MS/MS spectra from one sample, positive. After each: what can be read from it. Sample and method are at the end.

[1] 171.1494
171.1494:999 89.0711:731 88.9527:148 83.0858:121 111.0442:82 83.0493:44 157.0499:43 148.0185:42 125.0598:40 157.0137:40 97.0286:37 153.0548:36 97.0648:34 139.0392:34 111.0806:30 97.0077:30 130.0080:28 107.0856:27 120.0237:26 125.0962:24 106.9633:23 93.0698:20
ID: Ion C9H19N2O+, likely [M+H]+ of C9H18N2O; structure open. RT = 97 s.
Assigned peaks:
  171.1494 = C9H19N2O+ (precursor)
  111.0806 = C7H11O+
  97.0648 = C6H9O+
  89.0711 = C3H9N2O+
  83.0858 = C6H11+
  83.0493 = C5H7O+

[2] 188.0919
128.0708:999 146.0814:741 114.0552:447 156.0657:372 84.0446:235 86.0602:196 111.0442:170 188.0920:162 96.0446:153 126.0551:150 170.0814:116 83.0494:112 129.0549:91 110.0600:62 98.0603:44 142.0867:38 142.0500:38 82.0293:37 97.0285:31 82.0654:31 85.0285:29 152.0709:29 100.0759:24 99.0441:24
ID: The ion is C8H14NO4+. RT = 98 s.
Assigned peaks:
  188.0920 = C8H14NO4+ (precursor)
  170.0814 = C8H12NO3+
  156.0657 = C7H10NO3+
  146.0814 = C6H12NO3+
  129.0549 = C6H9O3+
  128.0708 = C6H10NO2+
  126.0551 = C6H8NO2+
  114.0552 = C5H8NO2+
  111.0442 = C6H7O2+
  110.0600 = C6H8NO+
  98.0603 = C5H8NO+
  96.0446 = C5H6NO+
  86.0602 = C4H8NO+
  84.0446 = C4H6NO+
  83.0494 = C5H7O+

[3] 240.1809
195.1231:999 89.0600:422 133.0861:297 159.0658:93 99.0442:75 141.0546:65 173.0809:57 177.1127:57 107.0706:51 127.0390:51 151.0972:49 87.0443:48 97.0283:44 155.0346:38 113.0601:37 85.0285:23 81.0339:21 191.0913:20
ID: Ion C10H26NO5+, likely [M+NH4]+ of C10H22O5; structure open. RT = 99 s.
Assigned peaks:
  195.1231 = C8H19O5+
  177.1127 = C8H17O4+
  151.0972 = C6H15O4+
  107.0706 = C4H11O3+
  99.0442 = C5H7O2+
  97.0283 = C5H5O2+
  89.0600 = C4H9O2+
  87.0443 = C4H7O2+

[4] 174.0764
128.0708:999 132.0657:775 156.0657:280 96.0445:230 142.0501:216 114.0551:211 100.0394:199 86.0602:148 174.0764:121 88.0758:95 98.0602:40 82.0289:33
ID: Ion C7H12NO4+, likely [M+H]+ of C7H11NO4; structure open. Class: Carboxylic acids and derivatives. RT = 99 s.
Assigned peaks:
  174.0764 = C7H12NO4+ (precursor)
  156.0657 = C7H10NO3+
  142.0501 = C6H8NO3+
  132.0657 = C5H10NO3+
  128.0708 = C6H10NO2+
  114.0551 = C5H8NO2+
  100.0394 = C4H6NO2+
  98.0602 = C5H8NO+
  96.0445 = C5H6NO+
  88.0758 = C4H10NO+
  86.0602 = C4H8NO+

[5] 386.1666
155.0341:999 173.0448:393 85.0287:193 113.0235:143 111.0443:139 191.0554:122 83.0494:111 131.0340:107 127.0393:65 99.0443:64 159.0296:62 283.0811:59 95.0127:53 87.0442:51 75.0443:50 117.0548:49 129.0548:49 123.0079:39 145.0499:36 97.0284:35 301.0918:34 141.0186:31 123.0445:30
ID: Ion C14H28NO11+, likely [M+NH4]+ of C14H24O11; structure open. Class: Organooxygen compounds. RT = 100 s.
Assigned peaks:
  283.0811 = C13H15O7+
  191.0554 = C7H11O6+
  173.0448 = C7H9O5+
  159.0296 = C6H7O5+
  155.0341 = C7H7O4+
  131.0340 = C5H7O4+
  129.0548 = C6H9O3+
  127.0393 = C6H7O3+
  117.0548 = C5H9O3+
  113.0235 = C5H5O3+
  111.0443 = C6H7O2+
  99.0443 = C5H7O2+
  95.0127 = C5H3O2+
  87.0442 = C4H7O2+
  85.0287 = C4H5O2+
  83.0494 = C5H7O+
  75.0443 = C3H7O2+

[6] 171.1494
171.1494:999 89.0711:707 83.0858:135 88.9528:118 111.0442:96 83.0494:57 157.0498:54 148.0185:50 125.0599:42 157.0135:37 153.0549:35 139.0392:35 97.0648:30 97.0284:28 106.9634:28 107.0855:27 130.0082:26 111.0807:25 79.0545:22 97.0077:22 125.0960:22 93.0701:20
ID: Ion C9H19N2O+, likely [M+H]+ of C9H18N2O; structure open. RT = 102 s.
Assigned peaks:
  171.1494 = C9H19N2O+ (precursor)
  97.0648 = C6H9O+
  89.0711 = C3H9N2O+
  83.0858 = C6H11+
  83.0494 = C5H7O+

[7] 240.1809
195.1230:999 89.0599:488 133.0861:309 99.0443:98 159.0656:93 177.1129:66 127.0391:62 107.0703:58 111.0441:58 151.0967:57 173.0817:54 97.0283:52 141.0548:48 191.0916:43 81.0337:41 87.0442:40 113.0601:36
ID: Ion C10H26NO5+, likely [M+NH4]+ of C10H22O5; structure open. RT = 105 s.
Assigned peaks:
  195.1230 = C8H19O5+
  177.1129 = C8H17O4+
  151.0967 = C6H15O4+
  111.0441 = C6H7O2+
  107.0703 = C4H11O3+
  99.0443 = C5H7O2+
  97.0283 = C5H5O2+
  89.0599 = C4H9O2+
  87.0442 = C4H7O2+
  81.0337 = C5H5O+
Possible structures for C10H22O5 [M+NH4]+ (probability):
  0.43 3,6,9,12-Tetraoxatetradecan-1-ol, CCOCCOCCOCCOCCO
  0.57 not listed

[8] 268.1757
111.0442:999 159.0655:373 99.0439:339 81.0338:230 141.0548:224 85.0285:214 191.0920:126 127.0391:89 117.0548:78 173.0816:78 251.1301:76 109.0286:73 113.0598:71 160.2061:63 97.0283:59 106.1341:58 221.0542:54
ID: Ion C11H26NO6+, likely [M+NH4]+ of C11H22O6; structure open. RT = 105 s.
Assigned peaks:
  191.0920 = C8H15O5+
  173.0816 = C8H13O4+
  141.0548 = C7H9O3+
  127.0391 = C6H7O3+
  117.0548 = C5H9O3+
  113.0598 = C6H9O2+
  111.0442 = C6H7O2+
  109.0286 = C6H5O2+
  99.0439 = C5H7O2+
  97.0283 = C5H5O2+
  85.0285 = C4H5O2+
  81.0338 = C5H5O+
Possible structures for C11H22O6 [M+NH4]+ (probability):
  0.08 COC1C(CO)OC(OC(C)C)C(OC)C1O (in silico)
  0.04 2-(hydroxymethyl)-4,5-dimethoxy-6-propan-2-yloxyoxan-3-ol, COC1C(OC(C)C)OC(CO)C(O)C1OC
  0.88 not listed

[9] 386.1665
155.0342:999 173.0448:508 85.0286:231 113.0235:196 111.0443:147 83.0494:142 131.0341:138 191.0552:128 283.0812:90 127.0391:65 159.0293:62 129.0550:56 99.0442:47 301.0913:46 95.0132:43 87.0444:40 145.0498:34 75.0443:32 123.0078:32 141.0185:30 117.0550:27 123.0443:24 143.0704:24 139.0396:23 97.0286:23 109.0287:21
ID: Ion C14H28NO11+, likely [M+NH4]+ of C14H24O11; structure open. Class: Organooxygen compounds. RT = 106 s.
Assigned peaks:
  301.0913 = C13H17O8+
  283.0812 = C13H15O7+
  191.0552 = C7H11O6+
  173.0448 = C7H9O5+
  159.0293 = C6H7O5+
  155.0342 = C7H7O4+
  131.0341 = C5H7O4+
  129.0550 = C6H9O3+
  127.0391 = C6H7O3+
  113.0235 = C5H5O3+
  111.0443 = C6H7O2+
  99.0442 = C5H7O2+
  95.0132 = C5H3O2+
  85.0286 = C4H5O2+
  83.0494 = C5H7O+

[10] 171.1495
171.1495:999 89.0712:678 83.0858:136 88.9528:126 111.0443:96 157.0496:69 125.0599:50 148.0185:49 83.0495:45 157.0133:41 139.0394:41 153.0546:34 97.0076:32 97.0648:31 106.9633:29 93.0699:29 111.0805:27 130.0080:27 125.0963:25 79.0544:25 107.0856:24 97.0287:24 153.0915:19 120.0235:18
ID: Ion C9H19N2O+, likely [M+H]+ of C9H18N2O; structure open. RT = 108 s.
Assigned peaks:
  171.1495 = C9H19N2O+ (precursor)
  111.0805 = C7H11O+
  97.0648 = C6H9O+
  93.0699 = C7H9+
  89.0712 = C3H9N2O+
  83.0858 = C6H11+
  83.0495 = C5H7O+

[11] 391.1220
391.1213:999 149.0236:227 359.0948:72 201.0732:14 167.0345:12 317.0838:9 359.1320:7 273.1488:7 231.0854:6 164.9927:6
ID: Ion C14H24NaO11+, likely [M+Na]+ of C14H24O11; structure open. This ion alone may not settle the call. RT = 109 s.
Assigned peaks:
  391.1213 = C14H24NaO11+ (precursor)
  359.0948 = C13H20NaO10+
  201.0732 = C7H14NaO5+
  167.0345 = C8H7O4+
  149.0236 = C8H5O3+

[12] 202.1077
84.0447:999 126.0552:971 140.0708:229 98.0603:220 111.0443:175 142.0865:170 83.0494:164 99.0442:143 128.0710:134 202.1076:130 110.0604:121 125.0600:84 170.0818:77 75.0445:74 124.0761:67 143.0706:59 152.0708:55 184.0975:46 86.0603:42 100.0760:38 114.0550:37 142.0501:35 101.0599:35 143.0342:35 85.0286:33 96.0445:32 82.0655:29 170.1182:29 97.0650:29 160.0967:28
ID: The ion is C9H16NO4+. RT = 113 s.
Assigned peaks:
  202.1076 = C9H16NO4+ (precursor)
  184.0975 = C9H14NO3+
  170.0818 = C8H12NO3+
  152.0708 = C8H10NO2+
  143.0706 = C7H11O3+
  142.0865 = C7H12NO2+
  140.0708 = C7H10NO2+
  128.0710 = C6H10NO2+
  126.0552 = C6H8NO2+
  125.0600 = C7H9O2+
  124.0761 = C7H10NO+
  111.0443 = C6H7O2+
  110.0604 = C6H8NO+
  99.0442 = C5H7O2+
  98.0603 = C5H8NO+
  86.0603 = C4H8NO+
  84.0447 = C4H6NO+
  83.0494 = C5H7O+
  75.0445 = C3H7O2+

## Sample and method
Organism listed for the study: Coral reef
Run details: setting: coral reef, Mo'orea (mesocosm incubation); material: seawater exudate (dissolved organic matter)
Data set: IIN - Coral Reef Metabolites Moorea
Tags: GNPS, iin, coral reef, Moorea
